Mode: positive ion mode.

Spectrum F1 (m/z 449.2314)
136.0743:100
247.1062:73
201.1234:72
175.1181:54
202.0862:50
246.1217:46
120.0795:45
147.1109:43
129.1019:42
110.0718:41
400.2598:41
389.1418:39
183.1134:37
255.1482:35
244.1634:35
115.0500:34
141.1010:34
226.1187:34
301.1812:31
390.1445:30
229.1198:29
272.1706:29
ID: No confident match or formula. RT 2.6 min.

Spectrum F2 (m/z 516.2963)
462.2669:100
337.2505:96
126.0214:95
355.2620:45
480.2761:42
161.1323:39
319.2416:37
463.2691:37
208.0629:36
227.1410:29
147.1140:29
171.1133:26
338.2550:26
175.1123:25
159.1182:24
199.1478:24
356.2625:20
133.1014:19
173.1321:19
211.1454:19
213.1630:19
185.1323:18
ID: Ion C26H46NO7S+, likely [M+H]+ of C26H45NO7S; structure open. RT 5.1 min.
Structure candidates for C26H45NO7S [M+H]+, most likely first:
- taurohyocholic acid, CC(CCC(=O)NCCS(=O)(=O)O)C1CCC2C3C(O)C(O)C4CC(O)CCC4(C)C3CCC12C, p=30%
- CC(CCC(=O)NCCS(=O)(=O)O)C1CCC2C3(O)CCC4CC(O)CCC4(C)C3CC(O)C12C, p=5%
- CC(CCC(=O)NCCS(=O)(=O)O)C1CCC2C3CC(O)C4CC(O)CCC4(C)C3CC(O)C12C, p=3%
- none of these, p=62%

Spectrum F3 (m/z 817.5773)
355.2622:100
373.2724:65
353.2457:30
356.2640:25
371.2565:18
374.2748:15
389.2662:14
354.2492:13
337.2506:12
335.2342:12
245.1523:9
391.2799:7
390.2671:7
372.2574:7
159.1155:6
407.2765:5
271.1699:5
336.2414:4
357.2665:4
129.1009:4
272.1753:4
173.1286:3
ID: Composition C48H81O10+; not identified further. RT 6.4 min.
Structure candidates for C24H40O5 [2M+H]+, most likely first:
- Muricholic acid, CC(CCC(=O)O)C1CCC2C3C(O)C(O)C4CC(O)CCC4(C)C3CCC12C, p=30%
- 3beta,5alpha,6beta-Trihydroxycholan-24-oic Acid, CC(CCC(=O)O)C1CCC2C3CC(O)C4(O)CC(O)CCC4(C)C3CCC12C, p=4%
- 1beta,3alpha,7alpha-Trihydroxy-5beta-cholan-24-oic Acid, CC(CCC(=O)O)C1CCC2C3C(O)CC4CC(O)CC(O)C4(C)C3CCC12C, p=3%
- none of these, p=63%

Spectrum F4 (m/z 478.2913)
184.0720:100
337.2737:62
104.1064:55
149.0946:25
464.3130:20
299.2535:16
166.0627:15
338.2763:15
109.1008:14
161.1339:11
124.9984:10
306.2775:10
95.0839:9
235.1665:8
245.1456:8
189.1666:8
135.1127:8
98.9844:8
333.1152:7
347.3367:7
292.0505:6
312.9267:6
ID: Composition C23H45NO7P+; not identified further. Class: Glycerophospholipids. RT 8.3 min.

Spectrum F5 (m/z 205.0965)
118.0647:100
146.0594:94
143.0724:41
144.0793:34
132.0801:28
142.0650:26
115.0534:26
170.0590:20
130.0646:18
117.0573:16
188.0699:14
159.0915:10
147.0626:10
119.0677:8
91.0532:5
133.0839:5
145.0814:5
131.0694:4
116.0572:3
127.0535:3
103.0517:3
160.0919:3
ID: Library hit: Tryptophan; C11H12N2O2; [M+H]+; NC(Cc1c[nH]c2ccccc12)C(=O)O. No standard was run, so an isomer is possible. RT 0.9 min.

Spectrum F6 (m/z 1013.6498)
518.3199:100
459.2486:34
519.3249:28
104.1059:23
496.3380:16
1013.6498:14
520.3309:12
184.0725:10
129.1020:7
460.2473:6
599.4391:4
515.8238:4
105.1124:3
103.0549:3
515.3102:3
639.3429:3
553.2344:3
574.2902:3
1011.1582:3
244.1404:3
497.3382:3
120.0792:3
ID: Composition C48H100N2NaO14P2+; not identified further. Class: Glycerophospholipids. RT 8.7 min.

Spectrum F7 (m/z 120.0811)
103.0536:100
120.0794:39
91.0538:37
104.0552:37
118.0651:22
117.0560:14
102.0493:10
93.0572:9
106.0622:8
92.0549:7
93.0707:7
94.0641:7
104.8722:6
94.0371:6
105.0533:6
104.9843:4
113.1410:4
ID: Composition C8H10N+; not identified further. RT 0.5 min.

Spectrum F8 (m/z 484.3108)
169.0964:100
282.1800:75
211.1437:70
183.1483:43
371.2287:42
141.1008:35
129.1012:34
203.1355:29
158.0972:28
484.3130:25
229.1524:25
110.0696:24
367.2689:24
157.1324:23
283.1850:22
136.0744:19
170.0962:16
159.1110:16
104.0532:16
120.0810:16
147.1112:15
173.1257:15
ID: Ion C23H42N5O6+, likely [M+H]+ of C23H41N5O6; structure open. RT 3.6 min.

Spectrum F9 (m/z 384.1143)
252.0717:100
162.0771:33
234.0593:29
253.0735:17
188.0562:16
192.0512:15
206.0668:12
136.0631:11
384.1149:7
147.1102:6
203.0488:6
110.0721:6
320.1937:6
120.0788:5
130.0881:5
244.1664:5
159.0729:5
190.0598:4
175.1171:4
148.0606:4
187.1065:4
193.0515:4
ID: Level 3: C14H17N5O8 | [M+H]+ | S-N6-succinyladenosine or isomer | O=C(O)CC(Nc1ncnc2c1ncn2C1OC(CO)C(O)C1O)C(=O)O. RT 0.7 min.

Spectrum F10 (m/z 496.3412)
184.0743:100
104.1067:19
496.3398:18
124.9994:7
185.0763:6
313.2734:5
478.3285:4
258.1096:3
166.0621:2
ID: Fragment formulas: 478.3285 C24H49NO6P+, 313.2734 C19H37O3+, 184.0743 C12H10NO+, 124.9994 C2H6O4P+, 104.1067 C5H14NO+. LPC 16:0, C24H50NO7P, [M+H]+; lysophosphatidylcholine by its class-specific fragments. Co-elutes with F6, which gives this ion as a fragment: possibly formed in the source. RT 8.7 min.

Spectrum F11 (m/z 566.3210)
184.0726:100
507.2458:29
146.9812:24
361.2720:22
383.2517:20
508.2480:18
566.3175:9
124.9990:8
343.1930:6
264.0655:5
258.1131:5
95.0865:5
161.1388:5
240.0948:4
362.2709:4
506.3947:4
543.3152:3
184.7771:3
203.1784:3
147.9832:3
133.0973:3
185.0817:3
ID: Composition C28H50NNaO7P+; not identified further. RT 8.4 min.

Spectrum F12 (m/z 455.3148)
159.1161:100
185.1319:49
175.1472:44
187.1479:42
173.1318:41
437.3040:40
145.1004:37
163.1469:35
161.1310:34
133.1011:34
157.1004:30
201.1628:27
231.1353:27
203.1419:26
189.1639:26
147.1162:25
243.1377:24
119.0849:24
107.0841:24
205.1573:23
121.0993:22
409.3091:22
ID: Fragments: 187.1479 C14H19+, 185.1319 C14H17+, 175.1472 C13H19+, 159.1161 C12H15+. Composition C29H43O4+; not identified further. RT 6.7 min.

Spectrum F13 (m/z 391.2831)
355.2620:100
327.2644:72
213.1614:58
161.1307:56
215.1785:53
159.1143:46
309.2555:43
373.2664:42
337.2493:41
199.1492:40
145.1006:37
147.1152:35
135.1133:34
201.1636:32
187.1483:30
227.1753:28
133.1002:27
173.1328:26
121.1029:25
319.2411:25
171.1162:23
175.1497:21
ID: 12-Ketolithocholic acid, C24H38O4, [M+H]+, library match (level 2). SMILES CC(CCC(=O)O)C1CCC2C3CCC4CC(O)CCC4(C)C3CC(=O)C12C. RT 7.1 min.

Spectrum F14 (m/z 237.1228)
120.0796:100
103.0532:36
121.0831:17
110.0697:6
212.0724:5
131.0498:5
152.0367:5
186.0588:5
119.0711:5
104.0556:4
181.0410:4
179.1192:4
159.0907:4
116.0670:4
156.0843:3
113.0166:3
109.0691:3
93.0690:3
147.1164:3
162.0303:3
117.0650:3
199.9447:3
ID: Ion C12H17N2O3+, likely [M+H]+ of C12H16N2O3; structure open. RT 1.4 min.

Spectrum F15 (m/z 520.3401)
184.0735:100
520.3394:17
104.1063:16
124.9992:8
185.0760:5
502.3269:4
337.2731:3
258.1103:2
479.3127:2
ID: [M+H]+ of LPC 18:2, C26H50NO7P (rule-based lipid annotation). RT 8.5 min.

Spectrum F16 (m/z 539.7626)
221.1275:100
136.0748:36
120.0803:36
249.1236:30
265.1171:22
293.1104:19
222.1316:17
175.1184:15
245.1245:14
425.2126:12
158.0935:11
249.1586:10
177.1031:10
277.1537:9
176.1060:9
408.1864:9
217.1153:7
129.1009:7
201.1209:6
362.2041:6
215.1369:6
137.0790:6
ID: Unassigned. RT 3.9 min.

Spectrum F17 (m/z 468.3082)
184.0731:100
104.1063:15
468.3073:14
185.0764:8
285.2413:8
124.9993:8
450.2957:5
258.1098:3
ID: [M+H]+ of LPC 14:0, C22H46NO7P (rule-based lipid annotation). Branching and the place of the chain on the backbone are not determined. RT 7.9 min.

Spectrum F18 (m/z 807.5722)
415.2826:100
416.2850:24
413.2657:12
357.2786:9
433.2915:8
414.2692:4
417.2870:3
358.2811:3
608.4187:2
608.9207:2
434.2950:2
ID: Composition C48H80NaO8+; not identified further. RT 7.9 min.

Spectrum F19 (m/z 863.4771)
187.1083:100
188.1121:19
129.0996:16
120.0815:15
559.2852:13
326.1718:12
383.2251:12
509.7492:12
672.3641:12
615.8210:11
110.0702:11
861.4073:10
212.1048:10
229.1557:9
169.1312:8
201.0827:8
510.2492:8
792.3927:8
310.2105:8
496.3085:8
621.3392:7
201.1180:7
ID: No annotation. RT 5.0 min.

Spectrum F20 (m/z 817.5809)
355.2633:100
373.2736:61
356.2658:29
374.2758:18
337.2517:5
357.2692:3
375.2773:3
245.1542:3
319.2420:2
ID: Assigned ions: 373.2736 C24H37O3+, 355.2633 C24H35O2+, 337.2517 C24H33O+. Composition C48H81O10+; not identified further. Class: Steroids and steroid derivatives. RT 6.9 min.
Structure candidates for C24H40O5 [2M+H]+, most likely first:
- cholic acid, CC(CCC(=O)O)C1CCC2C3C(O)CC4CC(O)CCC4(C)C3CC(O)C12C, p=30%
- none of these, p=70%

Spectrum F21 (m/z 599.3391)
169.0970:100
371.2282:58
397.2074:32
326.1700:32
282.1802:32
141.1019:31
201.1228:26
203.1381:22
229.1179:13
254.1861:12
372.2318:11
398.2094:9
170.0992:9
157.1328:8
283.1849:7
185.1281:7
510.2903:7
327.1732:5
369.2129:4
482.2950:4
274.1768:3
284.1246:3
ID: Ion C27H47N6O9+, likely [M+H]+ of C27H46N6O9; structure open. Class: Polypeptides. RT 3.9 min.

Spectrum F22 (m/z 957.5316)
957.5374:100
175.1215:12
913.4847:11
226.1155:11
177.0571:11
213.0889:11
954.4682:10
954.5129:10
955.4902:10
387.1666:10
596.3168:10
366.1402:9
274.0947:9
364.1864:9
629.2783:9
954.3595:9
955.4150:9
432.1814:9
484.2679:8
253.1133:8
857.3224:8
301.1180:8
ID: Not annotated. RT 3.2 min.

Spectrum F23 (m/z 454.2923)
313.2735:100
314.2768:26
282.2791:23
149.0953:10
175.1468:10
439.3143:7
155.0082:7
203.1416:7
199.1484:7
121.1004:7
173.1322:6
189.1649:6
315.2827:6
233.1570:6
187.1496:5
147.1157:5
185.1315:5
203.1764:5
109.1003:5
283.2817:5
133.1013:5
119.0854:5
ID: Peaks explained: 313.2735 C19H37O3+, 282.2791 C18H36NO+, 175.1468 C13H19+, 149.0953 C10H13O+. [M+H]+ of LPE 16:0, C21H44NO7P (rule-based lipid annotation). RT 8.6 min.

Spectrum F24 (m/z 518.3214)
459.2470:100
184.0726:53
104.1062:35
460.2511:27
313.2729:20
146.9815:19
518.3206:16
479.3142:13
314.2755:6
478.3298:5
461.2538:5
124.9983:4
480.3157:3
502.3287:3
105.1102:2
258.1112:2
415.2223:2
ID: Composition C24H50NNaO7P+; not identified further. RT 8.7 min.

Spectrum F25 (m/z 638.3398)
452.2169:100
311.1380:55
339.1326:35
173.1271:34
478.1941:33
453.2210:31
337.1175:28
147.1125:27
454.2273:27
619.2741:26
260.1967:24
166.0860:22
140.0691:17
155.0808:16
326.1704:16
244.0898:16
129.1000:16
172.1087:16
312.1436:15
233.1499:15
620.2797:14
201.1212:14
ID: Unknown. RT 4.2 min.

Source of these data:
Organism: Mus musculus
Mass spectrometer: maXis
Study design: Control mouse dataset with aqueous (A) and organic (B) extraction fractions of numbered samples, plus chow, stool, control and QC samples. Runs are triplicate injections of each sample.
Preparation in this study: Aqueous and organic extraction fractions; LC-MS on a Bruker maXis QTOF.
Extract: aqueous
Data set: Mouse dataset
Keywords: Mouse
